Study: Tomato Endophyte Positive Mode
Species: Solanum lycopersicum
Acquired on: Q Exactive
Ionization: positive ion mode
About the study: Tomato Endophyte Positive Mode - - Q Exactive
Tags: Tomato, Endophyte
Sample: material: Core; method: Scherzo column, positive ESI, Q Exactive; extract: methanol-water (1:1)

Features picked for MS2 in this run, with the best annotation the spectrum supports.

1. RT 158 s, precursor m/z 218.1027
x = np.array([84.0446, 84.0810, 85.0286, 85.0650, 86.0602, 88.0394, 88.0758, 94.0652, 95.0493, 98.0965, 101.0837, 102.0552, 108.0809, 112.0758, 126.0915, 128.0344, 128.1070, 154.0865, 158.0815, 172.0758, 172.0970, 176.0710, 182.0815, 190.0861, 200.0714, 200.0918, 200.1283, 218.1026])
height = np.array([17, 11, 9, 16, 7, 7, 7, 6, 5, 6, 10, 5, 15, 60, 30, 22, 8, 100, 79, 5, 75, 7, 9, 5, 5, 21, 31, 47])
label = ["C4H6NO+ (loss of C5H10O4)", "C5H10N+ (loss of C4H6O5)", "C4H5O2+ (loss of C5H11NO3)", "C5H9O+ (loss of C4H7NO4)", "C4H8NO+ (loss of C5H8O4)", "C3H6NO2+ (loss of C6H10O3)", "C4H10NO+ (loss of C5H6O4)", "C6H8N+ (loss of C3H8O5)", "C6H7O+ (loss of C3H9NO4)", "C6H12N+ (loss of C3H4O5)", "", "C4H8NO2+ (loss of C5H8O3)", "C7H10N+ (loss of C2H6O5)", "C6H10NO+ (loss of C3H6O4)", "C7H12NO+ (loss of C2H4O4)", "C5H6NO3+ (loss of C4H10O2)", "C7H14NO+ (loss of C2H2O4)", "C8H12NO2+ (loss of CH2O2 + H2O)", "C7H12NO3+ (loss of C2H4O2)", "", "C8H14NO3+ (loss of CH2O2)", "", "C9H12NO3+ (loss of 2 H2O)", "", "", "C9H14NO4+ (loss of H2O)", "", "C9H16NO5+ (precursor)"]
Annotation: C9H16NO5+; most likely C9H15NO5 as [M+H]+. No structure assigned. Likely class: Carboxylic acids and derivatives.

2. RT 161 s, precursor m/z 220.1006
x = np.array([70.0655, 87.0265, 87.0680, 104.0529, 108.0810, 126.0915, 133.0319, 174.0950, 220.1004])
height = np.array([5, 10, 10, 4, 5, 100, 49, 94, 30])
label = ["", "C4H7S+ (loss of C5H11NO3)", "", "C4H10NS+ (loss of C5H8O3)", "", "C7H12NO+ (loss of C2H6O2S)", "C5H9O2S+ (loss of C4H9NO)", "C8H16NOS+ (loss of CH2O2)", "C9H18NO3S+ (precursor)"]
Annotation: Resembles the [M+H]+ spectrum of N-lactoyl-Methionine (CSCCC(NC(=O)C(C)O)C(=O)O, m/z 222.0795); the precursor differs by +CH2 -O. (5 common, 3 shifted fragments) So [M+H]+ of C9H17NO3S. The formula is firmer than the structure.

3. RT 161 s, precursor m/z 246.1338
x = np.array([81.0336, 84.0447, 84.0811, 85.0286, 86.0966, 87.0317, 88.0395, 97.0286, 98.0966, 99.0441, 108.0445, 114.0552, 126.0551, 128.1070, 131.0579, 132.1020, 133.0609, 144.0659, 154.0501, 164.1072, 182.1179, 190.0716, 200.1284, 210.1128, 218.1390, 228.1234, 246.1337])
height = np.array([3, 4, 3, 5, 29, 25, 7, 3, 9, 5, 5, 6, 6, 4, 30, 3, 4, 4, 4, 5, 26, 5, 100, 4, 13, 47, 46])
label = ["", "C4H6NO+ (loss of C7H14O4)", "", "C4H5O2+ (loss of C7H15NO3)", "C5H12N+ (loss of C6H8O5)", "", "C3H6NO2+ (loss of C8H14O3)", "", "C6H12N+ (loss of C5H8O5)", "C5H7O2+ (loss of C6H13NO3)", "C6H6NO+ (loss of C5H14O4)", "C5H8NO2+ (loss of C6H12O3)", "C6H8NO2+ (loss of C5H12O3)", "C7H14NO+ (loss of C4H6O4)", "", "", "", "", "", "C10H14NO+ (loss of CH6O4)", "C10H16NO2+ (loss of CH2O2 + H2O)", "C7H12NO5+ (loss of C4H8)", "C10H18NO3+ (loss of CH2O2)", "C11H16NO3+ (loss of 2 H2O)", "C10H20NO4+ (loss of CO)", "C11H18NO4+ (loss of H2O)", "C11H20NO5+ (precursor)"]
Annotation: Ion formula C11H20NO5+; adduct and structure open. Likely class: Carboxylic acids and derivatives.
